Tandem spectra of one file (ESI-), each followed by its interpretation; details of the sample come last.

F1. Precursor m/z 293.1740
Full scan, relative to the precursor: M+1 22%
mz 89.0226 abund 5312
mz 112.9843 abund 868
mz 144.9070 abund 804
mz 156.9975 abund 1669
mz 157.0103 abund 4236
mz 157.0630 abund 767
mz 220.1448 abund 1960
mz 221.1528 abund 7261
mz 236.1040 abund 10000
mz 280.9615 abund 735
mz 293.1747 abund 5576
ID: Composition C17H25O4-; not identified further. Observed at 3.4 min. CE 25.
Peak formulas, by exact mass: 220.1448 C14H20O2-• | 221.1528 C14H21O2- (C3H4O2 lost) | 236.1040 C13H16O4-• | 293.1747 C17H25O4- (precursor)

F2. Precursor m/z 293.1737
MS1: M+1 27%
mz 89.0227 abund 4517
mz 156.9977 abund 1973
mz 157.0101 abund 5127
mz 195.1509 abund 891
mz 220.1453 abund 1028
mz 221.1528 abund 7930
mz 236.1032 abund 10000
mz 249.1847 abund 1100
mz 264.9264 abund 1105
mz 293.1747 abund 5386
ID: Composition C17H25O4-; not identified further. Observed at 3.6 min. CE 25.
Peak formulas, by exact mass: 220.1453 C14H20O2-• | 221.1528 C14H21O2- (C3H4O2 lost) | 236.1032 C13H16O4-• | 249.1847 C16H25O2- (CO2 lost) | 293.1747 C17H25O4- (precursor)

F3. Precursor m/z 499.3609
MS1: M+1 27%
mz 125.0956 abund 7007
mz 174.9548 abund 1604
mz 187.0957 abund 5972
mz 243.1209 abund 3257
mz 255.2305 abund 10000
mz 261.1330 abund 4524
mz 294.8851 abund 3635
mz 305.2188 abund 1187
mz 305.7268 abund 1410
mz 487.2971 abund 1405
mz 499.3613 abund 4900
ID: Composition C28H51O7-; not identified further. Likely class: Glycerolipids. Observed at 3.6 min. CE 25.
Peak formulas, by exact mass: 125.0956 C8H13O- | 187.0957 C9H15O4- | 255.2305 C16H31O2- | 261.1330 C12H21O6- | 499.3613 C28H51O7- (precursor)

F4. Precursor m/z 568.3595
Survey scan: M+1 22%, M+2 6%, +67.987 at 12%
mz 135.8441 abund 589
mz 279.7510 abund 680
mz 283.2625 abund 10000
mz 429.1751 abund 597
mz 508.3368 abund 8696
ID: Lipid: LPC 18:0 (C26H54NO7P, [M+HCOO]-). Observed at 3.7 min. CE 25.
Peak formulas, by exact mass: 283.2625 C18H35O2- | 508.3368 C25H51NO7P- (C2H4O2 lost)

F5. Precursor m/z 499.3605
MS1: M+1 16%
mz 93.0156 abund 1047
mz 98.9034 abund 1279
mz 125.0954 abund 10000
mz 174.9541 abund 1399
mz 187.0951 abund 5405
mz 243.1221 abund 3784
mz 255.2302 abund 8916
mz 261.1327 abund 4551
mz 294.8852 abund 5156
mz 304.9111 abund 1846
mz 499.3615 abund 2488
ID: Composition C28H51O7-; not identified further. Likely class: Glycerolipids. Observed at 4.3 min. CE 25.
Peak formulas, by exact mass: 125.0954 C8H13O- | 243.1221 C12H19O5- | 255.2302 C16H31O2- | 261.1327 C12H21O6- | 499.3615 C28H51O7- (precursor)

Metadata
Sample origin: Mus musculus
Mass spectrometer: Thermo Q Exactive Plus Orbitrap
Material: liver
Genotype: LBP overexpression knock-in (LBP KI/KI)
Method: negative mode, reversed phase C18
Treatment: high-fat diet
Time: 16 weeks
Sample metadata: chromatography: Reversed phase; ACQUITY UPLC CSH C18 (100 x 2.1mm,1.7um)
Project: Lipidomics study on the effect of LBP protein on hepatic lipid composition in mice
